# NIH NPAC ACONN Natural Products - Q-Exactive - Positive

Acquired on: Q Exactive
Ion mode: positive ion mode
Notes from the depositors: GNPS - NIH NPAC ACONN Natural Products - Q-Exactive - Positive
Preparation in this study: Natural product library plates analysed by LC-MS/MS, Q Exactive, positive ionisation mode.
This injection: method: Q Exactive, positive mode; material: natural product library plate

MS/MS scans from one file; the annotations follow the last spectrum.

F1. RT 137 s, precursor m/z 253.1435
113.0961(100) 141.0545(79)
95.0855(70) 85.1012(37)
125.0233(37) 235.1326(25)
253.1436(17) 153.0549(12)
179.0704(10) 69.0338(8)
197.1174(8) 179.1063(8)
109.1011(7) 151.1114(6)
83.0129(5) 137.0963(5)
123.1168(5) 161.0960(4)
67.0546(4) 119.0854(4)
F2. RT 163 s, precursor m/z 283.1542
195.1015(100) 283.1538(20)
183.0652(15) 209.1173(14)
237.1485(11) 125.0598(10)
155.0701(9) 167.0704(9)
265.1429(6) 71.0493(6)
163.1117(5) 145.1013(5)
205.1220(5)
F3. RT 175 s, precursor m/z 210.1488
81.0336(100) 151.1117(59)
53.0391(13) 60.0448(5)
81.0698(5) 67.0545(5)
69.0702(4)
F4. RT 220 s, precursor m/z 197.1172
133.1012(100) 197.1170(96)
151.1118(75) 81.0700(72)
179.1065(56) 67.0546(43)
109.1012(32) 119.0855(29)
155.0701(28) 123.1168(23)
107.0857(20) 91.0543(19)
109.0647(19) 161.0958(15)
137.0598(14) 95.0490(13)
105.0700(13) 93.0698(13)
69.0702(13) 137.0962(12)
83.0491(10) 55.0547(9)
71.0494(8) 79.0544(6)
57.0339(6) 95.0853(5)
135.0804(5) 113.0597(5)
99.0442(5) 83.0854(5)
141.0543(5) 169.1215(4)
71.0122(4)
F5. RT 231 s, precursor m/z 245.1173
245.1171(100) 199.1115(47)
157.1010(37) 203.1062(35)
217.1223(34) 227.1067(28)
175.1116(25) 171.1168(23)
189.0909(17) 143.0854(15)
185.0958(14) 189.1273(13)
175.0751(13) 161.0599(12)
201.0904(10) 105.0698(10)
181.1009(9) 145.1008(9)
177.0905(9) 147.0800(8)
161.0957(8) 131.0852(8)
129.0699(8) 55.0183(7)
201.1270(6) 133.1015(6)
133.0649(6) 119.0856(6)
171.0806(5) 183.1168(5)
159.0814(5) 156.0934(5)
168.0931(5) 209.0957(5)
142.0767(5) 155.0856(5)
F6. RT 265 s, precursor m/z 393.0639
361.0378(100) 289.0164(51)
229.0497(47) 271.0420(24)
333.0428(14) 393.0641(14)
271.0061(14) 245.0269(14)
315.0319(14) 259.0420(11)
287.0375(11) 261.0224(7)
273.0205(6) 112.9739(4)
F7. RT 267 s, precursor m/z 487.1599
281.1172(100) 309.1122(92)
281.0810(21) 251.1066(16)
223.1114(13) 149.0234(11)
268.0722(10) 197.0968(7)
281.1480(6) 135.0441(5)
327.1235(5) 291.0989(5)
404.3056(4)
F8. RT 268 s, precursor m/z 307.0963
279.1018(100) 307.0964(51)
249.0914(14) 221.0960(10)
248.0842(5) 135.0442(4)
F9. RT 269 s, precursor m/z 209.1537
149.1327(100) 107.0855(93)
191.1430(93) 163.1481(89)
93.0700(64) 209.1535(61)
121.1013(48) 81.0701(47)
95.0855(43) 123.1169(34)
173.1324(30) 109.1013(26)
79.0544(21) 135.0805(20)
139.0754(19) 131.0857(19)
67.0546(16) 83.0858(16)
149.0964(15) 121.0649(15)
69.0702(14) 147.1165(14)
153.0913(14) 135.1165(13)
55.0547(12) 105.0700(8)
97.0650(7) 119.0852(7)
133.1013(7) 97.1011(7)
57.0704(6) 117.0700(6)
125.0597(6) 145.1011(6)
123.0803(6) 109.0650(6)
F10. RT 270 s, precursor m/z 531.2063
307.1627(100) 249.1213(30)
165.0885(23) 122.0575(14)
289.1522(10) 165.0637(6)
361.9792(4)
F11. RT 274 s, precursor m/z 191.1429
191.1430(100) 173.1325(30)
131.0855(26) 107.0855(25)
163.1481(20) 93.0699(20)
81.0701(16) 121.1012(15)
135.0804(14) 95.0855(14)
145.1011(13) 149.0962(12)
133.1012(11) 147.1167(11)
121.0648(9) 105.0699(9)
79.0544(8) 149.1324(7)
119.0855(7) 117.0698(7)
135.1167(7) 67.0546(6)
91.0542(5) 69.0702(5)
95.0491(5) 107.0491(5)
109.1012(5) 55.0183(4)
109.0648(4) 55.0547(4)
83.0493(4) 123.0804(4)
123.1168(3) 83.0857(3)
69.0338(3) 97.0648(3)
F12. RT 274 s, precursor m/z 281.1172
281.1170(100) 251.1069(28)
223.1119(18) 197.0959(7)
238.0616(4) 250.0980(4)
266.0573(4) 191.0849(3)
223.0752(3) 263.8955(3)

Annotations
F1 (253.1435): Likely formula C14H20O4 ([M+H]+, ion C14H21O4+).
Annotated peaks: m/z 67.0546 C5H7+; m/z 69.0338 C4H5O+; m/z 83.0129 C4H3O2+; m/z 85.1012 C6H13+; m/z 95.0855 C7H11+; m/z 109.1011 C8H13+; m/z 113.0961 C7H13O+; m/z 119.0854 C9H11+; m/z 123.1168 C9H15+; m/z 125.0233 C6H5O3+; m/z 137.0963 C9H13O+; m/z 141.0545 C7H9O3+; m/z 151.1114 C10H15O+; m/z 153.0549 C8H9O3+; m/z 161.0960 C11H13O+ loss of C3H8O3; m/z 179.0704 C10H11O3+ loss of C4H10O; m/z 179.1063 C11H15O2+ loss of C3H6O2; m/z 197.1174 C11H17O3+ loss of C3H4O; m/z 235.1326 C14H19O3+ loss of H2O; m/z 253.1436 C14H21O4+ (precursor)
F2 (283.1542): The ion is C15H23O5+.
Annotated peaks: m/z 71.0493 C4H7O+; m/z 125.0598 C7H9O2+; m/z 145.1013 C11H13+; m/z 155.0701 C8H11O3+; m/z 163.1117 C11H15O+; m/z 167.0704 C9H11O3+; m/z 183.0652 C9H11O4+; m/z 195.1015 C11H15O3+ loss of C4H8O2; m/z 205.1220 C13H17O2+ loss of C2H6O3; m/z 209.1173 C12H17O3+ loss of C3H6O2; m/z 237.1485 C14H21O3+ loss of CH2O2; m/z 265.1429 C15H21O4+ loss of H2O; m/z 283.1538 C15H23O5+ (precursor)
F3 (210.1488): The ion is C12H20NO2+.
Annotated peaks: m/z 53.0391 C4H5+; m/z 60.0448 C2H6NO+; m/z 67.0545 C5H7+; m/z 69.0702 C5H9+; m/z 81.0336 C5H5O+; m/z 81.0698 C6H9+; m/z 151.1117 C10H15O+ loss of C2H5NO
F4 (197.1172): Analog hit: 3-hydroxy-4-decenoic acid | CCCCCC=CC(O)CC(=O)O | [M+H-H2O]+ | delta +27.9949 | +CO. That gives C11H17O3+. Treat the relationship as a lead only.
Annotated peaks: m/z 55.0547 C4H7+; m/z 57.0339 C3H5O+; m/z 67.0546 C5H7+; m/z 69.0702 C5H9+; m/z 71.0494 C4H7O+; m/z 79.0544 C6H7+; m/z 81.0700 C6H9+; m/z 83.0491 C5H7O+; m/z 83.0854 C6H11+; m/z 91.0543 C7H7+; m/z 93.0698 C7H9+; m/z 95.0490 C6H7O+; m/z 95.0853 C7H11+; m/z 99.0442 C5H7O2+ loss of C6H10O; m/z 105.0700 C8H9+ loss of C3H8O3; m/z 107.0857 C8H11+ loss of C3H6O3; m/z 109.0647 C7H9O+ loss of C4H8O2; m/z 109.1012 C8H13+ loss of C3H4O3; m/z 113.0597 C6H9O2+ loss of C5H8O; m/z 123.1168 C9H15+ loss of C2H2O3; m/z 133.1012 C10H13+ loss of CH2O2 + H2O; m/z 135.0804 C9H11O+ loss of C2H6O2; m/z 137.0598 C8H9O2+ loss of C3H8O; m/z 137.0962 C9H13O+ loss of C2H4O2; m/z 141.0543 C7H9O3+ loss of C4H8; m/z 151.1118 C10H15O+ loss of CH2O2; m/z 155.0701 C8H11O3+ loss of C3H6; m/z 161.0958 C11H13O+ loss of 2 H2O; m/z 169.1215 C10H17O2+ loss of CO; m/z 179.1065 C11H15O2+ loss of H2O; m/z 197.1170 C11H17O3+ (precursor)
F5 (245.1173): The ion is C15H17O3+. Likely class: Prenol lipids.
Annotated peaks: m/z 55.0183 C3H3O+; m/z 105.0698 C8H9+; m/z 119.0856 C9H11+; m/z 129.0699 C10H9+; m/z 131.0852 C10H11+; m/z 133.0649 C9H9O+; m/z 133.1015 C10H13+; m/z 142.0767 C11H10+•; m/z 143.0854 C11H11+; m/z 145.1008 C11H13+; m/z 147.0800 C10H11O+ loss of C5H6O2; m/z 155.0856 C12H11+ loss of C3H6O3; m/z 156.0934 C12H12+•; m/z 157.1010 C12H13+ loss of C3H4O3; m/z 159.0814 C11H11O+ loss of C4H6O2; m/z 161.0599 C10H9O2+ loss of C5H8O; m/z 161.0957 C11H13O+ loss of C4H4O2; m/z 168.0931 C13H12+•; m/z 171.0806 C12H11O+ loss of C3H6O2; m/z 171.1168 C13H15+ loss of C2H2O3; m/z 175.0751 C11H11O2+ loss of C4H6O; m/z 175.1116 C12H15O+ loss of C3H2O2; m/z 177.0905 C11H13O2+ loss of C4H4O; m/z 181.1009 C14H13+ loss of CH2O2 + H2O; m/z 183.1168 C14H15+ loss of CH2O3; m/z 185.0958 C13H13O+ loss of C2H4O2; m/z 189.0909 C12H13O2+ loss of C3H4O; m/z 189.1273 C13H17O+ loss of C2O2; m/z 199.1115 C14H15O+ loss of CH2O2; m/z 201.0904 C13H13O2+ loss of C2H4O; m/z 201.1270 C14H17O+ loss of CO2; m/z 203.1062 C13H15O2+ loss of C2H2O; m/z 209.0957 C15H13O+ loss of 2 H2O; m/z 217.1223 C14H17O2+ loss of CO; m/z 227.1067 C15H15O2+ loss of H2O; m/z 245.1171 C15H17O3+ (precursor)
F6 (393.0639): Best ion formula, uncertain: C18H17O8S+.
Annotated peaks: m/z 229.0497 C13H9O4+; m/z 245.0269 C13H9O3S+; m/z 259.0420 C14H11O3S+; m/z 261.0224 C13H9O4S+; m/z 271.0420 C15H11O3S+; m/z 287.0375 C15H11O4S+; m/z 289.0164 C14H9O5S+; m/z 315.0319 C16H11O5S+ loss of C2H6O3; m/z 333.0428 C16H13O6S+ loss of C2H4O2; m/z 361.0378 C17H13O7S+ loss of CH4O; m/z 393.0641 C18H17O8S+ (precursor)
F7 (487.1599): The ion is C25H27O10+. Likely class: 2-arylbenzofuran flavonoids.
Annotated peaks: m/z 135.0441 C8H7O2+; m/z 149.0234 C8H5O3+; m/z 197.0968 C14H13O+; m/z 223.1114 C16H15O+; m/z 251.1066 C17H15O2+; m/z 281.0810 C17H13O4+; m/z 281.1172 C18H17O3+; m/z 309.1122 C19H17O4+; m/z 327.1235 C19H19O5+
Possible structures for C25H28O11 [M+H-H2O]+ (probability): COc1cc(C(O)CCOC2OC(CO)C(O)C(O)C2O)cc2cc(-c3ccc4c(c3)OCO4)oc12 (30%); not listed (70%)
F8 (307.0963): The ion is C19H15O4+.
Annotated peaks: m/z 135.0442 C8H7O2+; m/z 221.0960 C16H13O+ loss of C3H2O3; m/z 249.0914 C17H13O2+ loss of C2H2O2; m/z 279.1018 C18H15O3+ loss of CO; m/z 307.0964 C19H15O4+ (precursor)
F9 (209.1537): The ion is C13H21O2+.
Annotated peaks: m/z 55.0547 C4H7+; m/z 57.0704 C4H9+; m/z 67.0546 C5H7+; m/z 69.0702 C5H9+; m/z 79.0544 C6H7+; m/z 81.0701 C6H9+; m/z 83.0858 C6H11+; m/z 93.0700 C7H9+; m/z 95.0855 C7H11+; m/z 97.0650 C6H9O+; m/z 97.1011 C7H13+; m/z 105.0700 C8H9+; m/z 107.0855 C8H11+; m/z 109.0650 C7H9O+; m/z 109.1013 C8H13+; m/z 119.0852 C9H11+ loss of C4H10O2; m/z 121.0649 C8H9O+ loss of C5H12O; m/z 121.1013 C9H13+ loss of C4H8O2; m/z 123.0803 C8H11O+ loss of C5H10O; m/z 123.1169 C9H15+ loss of C4H6O2; m/z 125.0597 C7H9O2+ loss of C6H12; m/z 131.0857 C10H11+ loss of C3H10O2; m/z 133.1013 C10H13+ loss of C3H8O2; m/z 135.0805 C9H11O+ loss of C4H10O; m/z 135.1165 C10H15+ loss of C3H6O2; m/z 139.0754 C8H11O2+ loss of C5H10; m/z 145.1011 C11H13+ loss of C2H8O2; m/z 147.1165 C11H15+ loss of C2H6O2; m/z 149.0964 C10H13O+ loss of C3H8O; m/z 149.1327 C11H17+ loss of C2H4O2; m/z 153.0913 C9H13O2+ loss of C4H8; m/z 163.1481 C12H19+ loss of CH2O2; m/z 173.1324 C13H17+ loss of 2 H2O; m/z 191.1430 C13H19O+ loss of H2O; m/z 209.1535 C13H21O2+ (precursor)
F10 (531.2063): No annotation.
F11 (191.1429): The ion is C13H19O+.
Annotated peaks: m/z 55.0183 C3H3O+; m/z 55.0547 C4H7+; m/z 67.0546 C5H7+; m/z 69.0338 C4H5O+; m/z 69.0702 C5H9+; m/z 79.0544 C6H7+; m/z 81.0701 C6H9+; m/z 83.0493 C5H7O+; m/z 83.0857 C6H11+; m/z 91.0542 C7H7+; m/z 93.0699 C7H9+ loss of C6H10O; m/z 95.0491 C6H7O+ loss of C7H12; m/z 95.0855 C7H11+ loss of C6H8O; m/z 97.0648 C6H9O+ loss of C7H10; m/z 105.0699 C8H9+ loss of C5H10O; m/z 107.0491 C7H7O+ loss of C6H12; m/z 107.0855 C8H11+ loss of C5H8O; m/z 109.0648 C7H9O+ loss of C6H10; m/z 109.1012 C8H13+ loss of C5H6O; m/z 117.0698 C9H9+ loss of C4H10O; m/z 119.0855 C9H11+ loss of C4H8O; m/z 121.0648 C8H9O+ loss of C5H10; m/z 121.1012 C9H13+ loss of C4H6O; m/z 123.0804 C8H11O+ loss of C5H8; m/z 123.1168 C9H15+ loss of C4H4O; m/z 131.0855 C10H11+ loss of C3H8O; m/z 133.1012 C10H13+ loss of C3H6O; m/z 135.0804 C9H11O+ loss of C4H8; m/z 135.1167 C10H15+ loss of C3H4O; m/z 145.1011 C11H13+ loss of C2H6O; m/z 147.1167 C11H15+ loss of C2H4O; m/z 149.0962 C10H13O+ loss of C3H6; m/z 149.1324 C11H17+ loss of C2H2O; m/z 163.1481 C12H19+ loss of CO; m/z 173.1325 C13H17+ loss of H2O; m/z 191.1430 C13H19O+ (precursor)
F12 (281.1172): The ion is C18H17O3+.
Annotated peaks: m/z 191.0849 C15H11+ loss of C3H6O3; m/z 197.0959 C14H13O+ loss of C4H4O2; m/z 223.0752 C15H11O2+ loss of C3H6O; m/z 223.1119 C16H15O+ loss of C2H2O2; m/z 238.0616 C15H10O3+•; m/z 250.0980 C17H14O2+•; m/z 251.1069 C17H15O2+ loss of CH2O; m/z 281.1170 C18H17O3+ (precursor)
Possible structures for C18H16O3 [M+H]+ (probability): C=C1CCc2cc(OC)ccc2-c2cc3c(cc21)OCO3 (30%); not listed (70%)
